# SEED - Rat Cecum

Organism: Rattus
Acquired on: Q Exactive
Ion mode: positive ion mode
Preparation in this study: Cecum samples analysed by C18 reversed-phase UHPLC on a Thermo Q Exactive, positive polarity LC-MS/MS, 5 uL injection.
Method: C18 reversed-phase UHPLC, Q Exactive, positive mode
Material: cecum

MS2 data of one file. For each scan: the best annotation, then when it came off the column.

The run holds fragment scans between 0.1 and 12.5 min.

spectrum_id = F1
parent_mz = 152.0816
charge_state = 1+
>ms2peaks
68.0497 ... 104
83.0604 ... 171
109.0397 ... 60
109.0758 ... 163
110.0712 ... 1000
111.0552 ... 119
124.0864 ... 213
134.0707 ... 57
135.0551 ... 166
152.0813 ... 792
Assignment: Ion formula C7H10N3O+; adduct and structure open. It comes off at 11.7 min.
Assigned peaks: 68.0497 = C4H6N+ (loss of C3H4N2O); 83.0604 = C4H7N2+ (loss of C3H3NO); 109.0397 = C5H5N2O+ (loss of C2H5N); 109.0758 = C6H9N2+ (loss of HNCO); 110.0712 = C5H8N3+ (loss of C2H2O); 111.0552 = C5H7N2O+ (loss of C2H3N); 124.0864 = C6H10N3+ (loss of CO); 134.0707 = C7H8N3+ (loss of H2O); 135.0551 = C7H7N2O+ (loss of NH3); 152.0813 = C7H10N3O+ precursor

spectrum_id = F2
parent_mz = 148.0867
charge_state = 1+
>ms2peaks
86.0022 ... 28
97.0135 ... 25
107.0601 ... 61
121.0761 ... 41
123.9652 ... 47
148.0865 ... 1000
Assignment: Ion formula C8H10N3+; adduct and structure open. It comes off at 9.4 min.
Assigned peaks: 107.0601 = C6H7N2+ (loss of C2H3N); 121.0761 = C7H9N2+ (loss of HCN); 148.0865 = C8H10N3+ precursor

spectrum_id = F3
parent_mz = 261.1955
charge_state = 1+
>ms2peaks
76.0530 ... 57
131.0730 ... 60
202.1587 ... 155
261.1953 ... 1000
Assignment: C16H25N2O+; most likely C16H24N2O as [M+H]+. No structure assigned. It comes off at 8.8 min.
Assigned peaks: 131.0730 = C9H9N+•; 202.1587 = C14H20N+ (loss of C2H5NO); 261.1953 = C16H25N2O+ precursor

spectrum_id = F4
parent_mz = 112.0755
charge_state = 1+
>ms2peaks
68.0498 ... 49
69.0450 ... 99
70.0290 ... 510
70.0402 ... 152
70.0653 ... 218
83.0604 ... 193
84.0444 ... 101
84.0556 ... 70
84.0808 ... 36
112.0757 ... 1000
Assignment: C6H10NO+; most likely C6H9NO as [M+H]+. No structure assigned. It comes off at 11.8 min.
Structure candidates for C6H9NO [M+H]+, most likely first: N-Vinyl-2-pyrrolidone, C=CN1CCCC1=O, p=8%; 2-methyl-3,5-dihydro-2H-pyridin-4-one, CC1CC(=O)CC=N1, p=5%; Cc1nc(C)c(C)o1, p=4%; 4-[(E)-prop-1-enyl]azetidin-2-one, CC=CC1CC(=O)N1, p=3%; not listed, p=80%
Assigned peaks: 68.0498 = C4H6N+ (loss of C2H4O); 70.0290 = C3H4NO+ (loss of C3H6); 70.0653 = C4H8N+ (loss of C2H2O); 84.0444 = C4H6NO+ (loss of C2H4); 84.0808 = C5H10N+ (loss of CO); 112.0757 = C6H10NO+ precursor

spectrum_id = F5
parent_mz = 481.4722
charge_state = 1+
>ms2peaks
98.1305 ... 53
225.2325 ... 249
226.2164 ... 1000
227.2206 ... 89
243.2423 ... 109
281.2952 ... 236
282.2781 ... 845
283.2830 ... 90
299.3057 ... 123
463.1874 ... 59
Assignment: C30H61N2O2+; most likely C30H60N2O2 as [M+H]+. No structure assigned. It comes off at 9.7 min.
Structure candidates for C30H60N2O2 [M+H]+, most likely first: CCCCCCCCCCCCCCCC(=O)NCCNC(=O)CCCCCCCCCCC (in silico), p=18%; not listed, p=82%
Assigned peaks: 225.2325 = C14H29N2+; 226.2164 = C14H28NO+; 243.2423 = C14H31N2O+; 281.2952 = C18H37N2+; 282.2781 = C18H36NO+; 299.3057 = C18H39N2O+

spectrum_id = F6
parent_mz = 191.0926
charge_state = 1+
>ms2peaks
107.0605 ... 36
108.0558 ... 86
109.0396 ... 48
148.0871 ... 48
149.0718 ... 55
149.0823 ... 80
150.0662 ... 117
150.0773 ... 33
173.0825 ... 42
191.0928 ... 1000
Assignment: Ion formula C9H11N4O+; adduct and structure open. It comes off at 11.7 min.
Assigned peaks: 107.0605 = C6H7N2+ (loss of C3H4N2O); 108.0558 = C5H6N3+ (loss of C4H5NO); 109.0396 = C5H5N2O+ (loss of C4H6N2); 148.0871 = C8H10N3+ (loss of HNCO); 149.0718 = C8H9N2O+ (loss of CH2N2); 149.0823 = C7H9N4+ (loss of C2H2O); 150.0662 = C7H8N3O+ (loss of C2H3N); 173.0825 = C9H9N4+ (loss of H2O); 191.0928 = C9H11N4O+ precursor

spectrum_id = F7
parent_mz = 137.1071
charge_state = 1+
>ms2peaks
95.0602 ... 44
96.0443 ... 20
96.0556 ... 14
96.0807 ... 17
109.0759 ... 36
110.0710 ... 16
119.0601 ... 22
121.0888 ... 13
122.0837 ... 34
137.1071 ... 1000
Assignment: Ion formula C8H13N2+; adduct and structure open. Likely class: Diazines. It comes off at 11.8 min.
Assigned peaks: 95.0602 = C5H7N2+ (loss of C3H6); 96.0807 = C6H10N+ (loss of C2H3N); 109.0759 = C6H9N2+ (loss of C2H4); 121.0888 = C8H11N+•; 122.0837 = C7H10N2+•; 137.1071 = C8H13N2+ precursor
